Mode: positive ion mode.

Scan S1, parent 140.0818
high (> 30 %) at m/z 58.029 [C2H4NO+ (C4H6N2 lost)].
mid (10–30 %) at m/z 98.071 [C4H8N3+ (C2H2O lost)] / 99.056 [C4H7N2O+ (C2H3N lost)] / 140.082 [precursor].
low (≤ 10 %) at m/z 57.045 [C2H5N2+ (C4H5NO lost)] / 122.071 [C6H8N3+ (H2O lost)].
What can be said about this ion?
Ion formula C6H10N3O+; adduct and structure open. Retention 21.9 min.

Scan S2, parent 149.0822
high (> 30 %) at m/z 67.029 [C3H3N2+ (C4H6N2 lost)] / 108.068 [C6H8N2+•] / 149.083 [precursor].
mid (10–30 %) at m/z 122.072 [C6H8N3+ (HCN lost)].
low (≤ 10 %) at m/z 68.050 [C4H6N+ (C3H3N3 lost)] / 81.045 [C4H5N2+ (C3H4N2 lost)] / 95.061 [C5H7N2+ (C2H2N2 lost)].
Best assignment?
Ion formula C7H9N4+; adduct and structure open. Retention 21.9 min.

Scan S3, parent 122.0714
high (> 30 %) at m/z 81.045 [C4H5N2+ (C2H3N lost)] / 122.071 [precursor].
mid (10–30 %) at m/z 54.034 [C3H4N+ (C3H4N2 lost)] / 82.053 / 95.060 [C5H7N2+ (HCN lost)].
low (≤ 10 %) at m/z 64.959 / 66.096 / 68.050 [C4H6N+ (C2H2N2 lost)].
Annotation?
Ion formula C6H8N3+; adduct and structure open. Retention 21.9 min.

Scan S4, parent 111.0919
high (> 30 %) at m/z 111.092 [precursor].
mid (10–30 %) at m/z 70.065 [C4H8N+ (C2H3N lost)] / 88.004 / 97.010.
low (≤ 10 %) at m/z 55.055 [C4H7+ (C2H4N2 lost)] / 56.050 [C3H6N+ (C3H5N lost)] / 68.050 [C4H6N+ (C2H5N lost)] / 69.070 [C5H9+ (CH2N2 lost)] / 78.995 / 83.061 [C4H7N2+ (C2H4 lost)] / 84.081 [C5H10N+ (HCN lost)] / 94.065 [C6H8N+ (NH3 lost)] / 96.069.
What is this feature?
Ion formula C6H11N2+; adduct and structure open. Retention 21.9 min.

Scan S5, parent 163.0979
high (> 30 %) at m/z 54.034 [C3H4N+] / 81.045 [C4H5N2+ (C4H6N2 lost)] / 82.053 / 122.071 [C6H8N3+ (C2H3N lost)] / 123.079 [C6H9N3+•] / 163.098 [precursor].
mid (10–30 %) at m/z 95.060 [C5H7N2+ (C3H4N2 lost)] / 136.087 [C7H10N3+ (HCN lost)] / 140.082.
low (≤ 10 %) at m/z 68.050 [C4H6N+ (C4H5N3 lost)] / 107.061 [C6H7N2+ (C2H4N2 lost)] / 109.076 [C6H9N2+ (C2H2N2 lost)] / 146.072 [C8H8N3+ (NH3 lost)].
What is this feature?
Ion formula C8H11N4+; adduct and structure open. Retention 21.9 min.

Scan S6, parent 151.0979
high (> 30 %) at m/z 110.072 [C5H8N3+ (C2H3N lost)] / 111.079 / 151.098 [precursor].
mid (10–30 %) at m/z 68.050 [C4H6N+ (C3H5N3 lost)] / 69.045 [C3H5N2+ (C4H6N2 lost)] / 69.058 / 109.076 [C6H9N2+ (CH2N2 lost)].
low (≤ 10 %) at m/z 67.029 [C3H3N2+ (C4H8N2 lost)] / 82.053 / 82.065 [C5H8N+ (C2H3N3 lost)] / 83.060 [C4H7N2+ (C3H4N2 lost)] / 84.056 [C3H6N3+ (C4H5N lost)] / 86.024 / 93.045 [C5H5N2+ (C2H6N2 lost)] / 96.056 [C4H6N3+ (C3H5N lost)] / 123.079 / 124.087 [C6H10N3+ (HCN lost)] / 134.071 [C7H8N3+ (NH3 lost)].
What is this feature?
Ion formula C7H11N4+; adduct and structure open. Retention 21.9 min.

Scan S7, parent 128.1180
high (> 30 %) at m/z 70.065 [C4H8N+ (C2H6N2 lost)] / 111.092 [C6H11N2+ (NH3 lost)].
mid (10–30 %) at m/z 58.066 [C3H8N+ (C3H6N2 lost)] / 85.076 [C4H9N2+ (C2H5N lost)] / 86.060 / 128.118 [precursor].
low (≤ 10 %) at m/z 59.061 [C2H7N2+ (C4H7N lost)] / 85.040 / 87.092 [C4H11N2+ (C2H3N lost)].
What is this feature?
C6H14N3+; most likely C6H13N3 as [M+H]+. No structure assigned. Retention 22.0 min.
Chance of each structure for C6H13N3 [M+H]+: 2-(2-methyl-4,5-dihydroimidazol-1-yl)ethanamine, CC1=NCCN1CCN 0.23 | (2-methyl-1,4,5,6-tetrahydropyrimidin-6-yl)methanamine, CC1=NCCC(CN)N1 0.06 | 2,6-dimethyl-1,4,5,6-tetrahydropyrimidin-4-amine, CC1=NC(N)CC(C)N1 0.04 | something else 0.67

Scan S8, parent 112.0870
high (> 30 %) at m/z 112.087 [precursor].
mid (10–30 %) at m/z 70.065 [C4H8N+ (CH2N2 lost)] / 71.061 [C3H7N2+ (C2H3N lost)].
low (≤ 10 %) at m/z 54.034 [C3H4N+ (C2H6N2 lost)] / 58.066 [C3H8N+ (C2H2N2 lost)] / 68.050 [C4H6N+ (CH4N2 lost)] / 83.086 / 84.056 [C3H6N3+ (C2H4 lost)] / 85.076 [C4H9N2+ (HCN lost)] / 89.002 / 95.061 [C5H7N2+ (NH3 lost)] / 97.064 / 97.076 / 98.008.
Identity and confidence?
Ion formula C5H10N3+; adduct and structure open. Retention 22.0 min.

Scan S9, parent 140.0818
high (> 30 %) at m/z 58.029 [C2H4NO+ (C4H6N2 lost)].
mid (10–30 %) at m/z 98.071 [C4H8N3+ (C2H2O lost)] / 99.056 [C4H7N2O+ (C2H3N lost)] / 122.071 [C6H8N3+ (H2O lost)] / 140.082 [precursor].
low (≤ 10 %) at m/z 56.050 [C3H6N+ (C3H4N2O lost)] / 57.045 [C2H5N2+ (C4H5NO lost)] / 116.972.
Identity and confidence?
Ion formula C6H10N3O+; adduct and structure open. Retention 22.0 min.

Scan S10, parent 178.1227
high (> 30 %) at m/z 91.054 [C7H7+ (C4H9NO lost)] / 119.049 [C8H7O+ (C3H9N lost)] / 178.122 [precursor].
mid (10–30 %) at m/z 58.066 [C3H8N+].
low (≤ 10 %) at m/z 59.073 / 88.021 / 96.081 [C6H10N+ (C5H6O lost)] / 110.071 / 136.087 / 137.082.
Identity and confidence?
Ion formula C11H16NO+; adduct and structure open. Retention 22.0 min.
Chance of each structure for C11H16NO [M]+: trimethyl(phenacyl)azanium, C[N+](C)(C)CC(=O)c1ccccc1 0.45 | (4-formylphenyl)methyl-trimethylazanium, C[N+](C)(C)Cc1ccc(C=O)cc1 0.07 | trimethyl-(2-oxo-1-phenylethyl)azanium, C[N+](C)(C)C(C=O)c1ccccc1 0.04 | something else 0.44

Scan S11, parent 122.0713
high (> 30 %) at m/z 122.071 [precursor].
mid (10–30 %) at m/z 81.045 [C4H5N2+ (C2H3N lost)] / 82.053 / 95.061 [C5H7N2+ (HCN lost)].
low (≤ 10 %) at m/z 54.034 [C3H4N+ (C3H4N2 lost)] / 58.914 / 74.951.
Annotation?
Ion formula C6H8N3+; adduct and structure open. Retention 22.0 min.

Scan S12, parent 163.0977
high (> 30 %) at m/z 54.034 [C3H4N+] / 81.045 [C4H5N2+ (C4H6N2 lost)] / 82.053 / 122.071 [C6H8N3+ (C2H3N lost)] / 123.079 [C6H9N3+•] / 163.098 [precursor].
mid (10–30 %) at m/z 95.061 [C5H7N2+ (C3H4N2 lost)] / 140.082.
low (≤ 10 %) at m/z 83.060 [C4H7N2+ (C4H4N2 lost)] / 109.076 [C6H9N2+ (C2H2N2 lost)] / 136.087 [C7H10N3+ (HCN lost)].
Annotation?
Ion formula C8H11N4+; adduct and structure open. Retention 22.1 min.

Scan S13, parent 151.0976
high (> 30 %) at m/z 110.072 [C5H8N3+ (C2H3N lost)] / 111.079 / 151.098 [precursor].
mid (10–30 %) at m/z 68.050 [C4H6N+ (C3H5N3 lost)] / 69.045 [C3H5N2+ (C4H6N2 lost)] / 69.058 / 82.053 / 87.004 / 109.076 [C6H9N2+ (CH2N2 lost)] / 124.087 [C6H10N3+ (HCN lost)].
low (≤ 10 %) at m/z 82.065 [C5H8N+ (C2H3N3 lost)] / 83.060 [C4H7N2+ (C3H4N2 lost)] / 84.056 [C3H6N3+ (C4H5N lost)] / 86.024 / 123.079 / 134.071 [C7H8N3+ (NH3 lost)].
Best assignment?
Ion formula C7H11N4+; adduct and structure open. Retention 22.1 min.

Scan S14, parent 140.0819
high (> 30 %) at m/z 58.029 [C2H4NO+ (C4H6N2 lost)] / 99.056 [C4H7N2O+ (C2H3N lost)].
mid (10–30 %) at m/z 98.071 [C4H8N3+ (C2H2O lost)] / 140.082 [precursor].
low (≤ 10 %) at m/z 56.050 [C3H6N+ (C3H4N2O lost)] / 57.045 [C2H5N2+ (C4H5NO lost)] / 97.076 [C5H9N2+ (HNCO lost)] / 116.972 / 122.071 [C6H8N3+ (H2O lost)].
Which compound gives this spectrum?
Ion formula C6H10N3O+; adduct and structure open. Retention 22.1 min.

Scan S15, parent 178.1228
high (> 30 %) at m/z 91.054 [C7H7+ (C4H9NO lost)] / 119.049 [C8H7O+ (C3H9N lost)] / 178.123 [precursor].
mid (10–30 %) at m/z 58.066 [C3H8N+].
low (≤ 10 %) at m/z 88.021 / 137.082.
Annotation?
Ion formula C11H16NO+; adduct and structure open. Retention 22.1 min.
Chance of each structure for C11H16NO [M]+: trimethyl(phenacyl)azanium, C[N+](C)(C)CC(=O)c1ccccc1 0.45 | (4-formylphenyl)methyl-trimethylazanium, C[N+](C)(C)Cc1ccc(C=O)cc1 0.07 | trimethyl-(2-oxo-1-phenylethyl)azanium, C[N+](C)(C)C(C=O)c1ccccc1 0.04 | something else 0.44

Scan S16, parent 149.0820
high (> 30 %) at m/z 67.029 [C3H3N2+ (C4H6N2 lost)] / 108.069 [C6H8N2+•].
mid (10–30 %) at m/z 68.050 [C4H6N+ (C3H3N3 lost)] / 122.072 [C6H8N3+ (HCN lost)] / 149.082 [precursor].
low (≤ 10 %) at m/z 110.887.
What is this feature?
Ion formula C7H9N4+; adduct and structure open. Retention 22.2 min.
Chance of each structure for C7H8N4 [M+H]+: (2,6-dimethylpyrimidin-4-yl)cyanamide, Cc1cc(NC#N)nc(C)n1 0.14 | 5,7-dimethyl-[1,2,4]triazolo[1,5-a]pyrimidine, Cc1cc(C)n2ncnc2n1 0.04 | something else 0.82

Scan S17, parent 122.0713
high (> 30 %) at m/z 122.071 [precursor].
mid (10–30 %) at m/z 54.034 [C3H4N+ (C3H4N2 lost)] / 81.045 [C4H5N2+ (C2H3N lost)] / 82.053 / 95.061 [C5H7N2+ (HCN lost)].
low (≤ 10 %) at m/z 68.050 [C4H6N+ (C2H2N2 lost)] / 105.045 [C6H5N2+ (NH3 lost)].
Annotation?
Ion formula C6H8N3+; adduct and structure open. Retention 22.2 min.

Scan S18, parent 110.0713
high (> 30 %) at m/z 110.071 [precursor].
mid (10–30 %) at m/z 69.045 [C3H5N2+ (C2H3N lost)] / 87.004.
low (≤ 10 %) at m/z 68.050 [C4H6N+ (CH2N2 lost)] / 90.969.
Identity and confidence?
Ion formula C5H8N3+; adduct and structure open. Retention 22.2 min.

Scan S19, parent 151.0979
high (> 30 %) at m/z 110.071 [C5H8N3+ (C2H3N lost)] / 111.079 / 151.098 [precursor].
mid (10–30 %) at m/z 68.050 [C4H6N+ (C3H5N3 lost)] / 69.045 [C3H5N2+ (C4H6N2 lost)] / 69.058 / 87.004 / 109.076 [C6H9N2+ (CH2N2 lost)].
low (≤ 10 %) at m/z 82.065 [C5H8N+ (C2H3N3 lost)] / 83.060 [C4H7N2+ (C3H4N2 lost)] / 124.087 [C6H10N3+ (HCN lost)] / 134.071 [C7H8N3+ (NH3 lost)].
Best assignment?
Ion formula C7H11N4+; adduct and structure open. Retention 22.3 min.

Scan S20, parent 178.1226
high (> 30 %) at m/z 91.054 [C7H7+ (C4H9NO lost)] / 119.049 [C8H7O+ (C3H9N lost)] / 178.123 [precursor].
mid (10–30 %) at m/z 58.066 [C3H8N+].
low (≤ 10 %) at m/z 59.073.
Which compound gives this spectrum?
Ion formula C11H16NO+; adduct and structure open. Likely class: Benzene and substituted derivatives. Retention 22.3 min.
Chance of each structure for C11H16NO [M]+: (3-formylphenyl)methyl-trimethylazanium, C[N+](C)(C)Cc1cccc(C=O)c1 0.34 | (2-formylphenyl)methyl-trimethylazanium, C[N+](C)(C)Cc1ccccc1C=O 0.27 | trimethyl(phenacyl)azanium, C[N+](C)(C)CC(=O)c1ccccc1 0.16 | (4-formylphenyl)methyl-trimethylazanium, C[N+](C)(C)Cc1ccc(C=O)cc1 0.04 | something else 0.19

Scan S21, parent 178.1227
high (> 30 %) at m/z 91.054 [C7H7+ (C4H9NO lost)] / 119.049 [C8H7O+ (C3H9N lost)] / 178.123 [precursor].
mid (10–30 %) at m/z 58.066 [C3H8N+].
low (≤ 10 %) at m/z 59.073.
Best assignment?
Ion formula C11H16NO+; adduct and structure open. Likely class: Benzene and substituted derivatives. Retention 22.4 min.
Chance of each structure for C11H16NO [M]+: (3-formylphenyl)methyl-trimethylazanium, C[N+](C)(C)Cc1cccc(C=O)c1 0.34 | (2-formylphenyl)methyl-trimethylazanium, C[N+](C)(C)Cc1ccccc1C=O 0.27 | trimethyl(phenacyl)azanium, C[N+](C)(C)CC(=O)c1ccccc1 0.16 | (4-formylphenyl)methyl-trimethylazanium, C[N+](C)(C)Cc1ccc(C=O)cc1 0.04 | something else 0.19

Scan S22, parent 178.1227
high (> 30 %) at m/z 91.054 [C7H7+ (C4H9NO lost)] / 119.049 [C8H7O+ (C3H9N lost)] / 178.123 [precursor].
mid (10–30 %) at m/z 58.066 [C3H8N+].
low (≤ 10 %) at m/z 59.073.
What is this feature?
Ion formula C11H16NO+; adduct and structure open. Retention 22.6 min.
Chance of each structure for C11H16NO [M]+: (3-formylphenyl)methyl-trimethylazanium, C[N+](C)(C)Cc1cccc(C=O)c1 0.34 | (2-formylphenyl)methyl-trimethylazanium, C[N+](C)(C)Cc1ccccc1C=O 0.27 | trimethyl(phenacyl)azanium, C[N+](C)(C)CC(=O)c1ccccc1 0.16 | (4-formylphenyl)methyl-trimethylazanium, C[N+](C)(C)Cc1ccc(C=O)cc1 0.04 | something else 0.19

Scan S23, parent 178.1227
high (> 30 %) at m/z 91.054 [C7H7+ (C4H9NO lost)] / 119.049 [C8H7O+ (C3H9N lost)] / 178.123 [precursor].
mid (10–30 %) at m/z 58.066 [C3H8N+].
low (≤ 10 %) at m/z 59.073.
Annotation?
Ion formula C11H16NO+; adduct and structure open. Retention 22.7 min.
Chance of each structure for C11H16NO [M]+: (3-formylphenyl)methyl-trimethylazanium, C[N+](C)(C)Cc1cccc(C=O)c1 0.34 | (2-formylphenyl)methyl-trimethylazanium, C[N+](C)(C)Cc1ccccc1C=O 0.27 | trimethyl(phenacyl)azanium, C[N+](C)(C)CC(=O)c1ccccc1 0.16 | (4-formylphenyl)methyl-trimethylazanium, C[N+](C)(C)Cc1ccc(C=O)cc1 0.04 | something else 0.19

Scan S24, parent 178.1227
high (> 30 %) at m/z 91.054 [C7H7+ (C4H9NO lost)] / 119.049 [C8H7O+ (C3H9N lost)] / 178.123 [precursor].
mid (10–30 %) at m/z 58.066 [C3H8N+].
low (≤ 10 %) at m/z 59.073.
Which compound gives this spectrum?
Ion formula C11H16NO+; adduct and structure open. Likely class: Benzene and substituted derivatives. Retention 22.9 min.
Chance of each structure for C11H16NO [M]+: (3-formylphenyl)methyl-trimethylazanium, C[N+](C)(C)Cc1cccc(C=O)c1 0.34 | (2-formylphenyl)methyl-trimethylazanium, C[N+](C)(C)Cc1ccccc1C=O 0.27 | trimethyl(phenacyl)azanium, C[N+](C)(C)CC(=O)c1ccccc1 0.16 | (4-formylphenyl)methyl-trimethylazanium, C[N+](C)(C)Cc1ccc(C=O)cc1 0.04 | something else 0.19

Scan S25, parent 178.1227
high (> 30 %) at m/z 91.054 [C7H7+ (C4H9NO lost)] / 119.049 [C8H7O+ (C3H9N lost)] / 178.123 [precursor].
mid (10–30 %) at m/z 58.066 [C3H8N+].
low (≤ 10 %) at m/z 59.073.
Annotation?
Ion formula C11H16NO+; adduct and structure open. Likely class: Benzene and substituted derivatives. Retention 23.0 min.
Chance of each structure for C11H16NO [M]+: (3-formylphenyl)methyl-trimethylazanium, C[N+](C)(C)Cc1cccc(C=O)c1 0.34 | (2-formylphenyl)methyl-trimethylazanium, C[N+](C)(C)Cc1ccccc1C=O 0.27 | trimethyl(phenacyl)azanium, C[N+](C)(C)CC(=O)c1ccccc1 0.16 | (4-formylphenyl)methyl-trimethylazanium, C[N+](C)(C)Cc1ccc(C=O)cc1 0.04 | something else 0.19

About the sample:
Organism: Camellia sinensis
Acquired on: Thermo Q-Exactive Focus
Treatment: Huazhuan brick tea
Time: 1 years storage
Factory: Hunan Baishaxi Tea Factory Co. Ltd
Material: dark tea leaves
Study: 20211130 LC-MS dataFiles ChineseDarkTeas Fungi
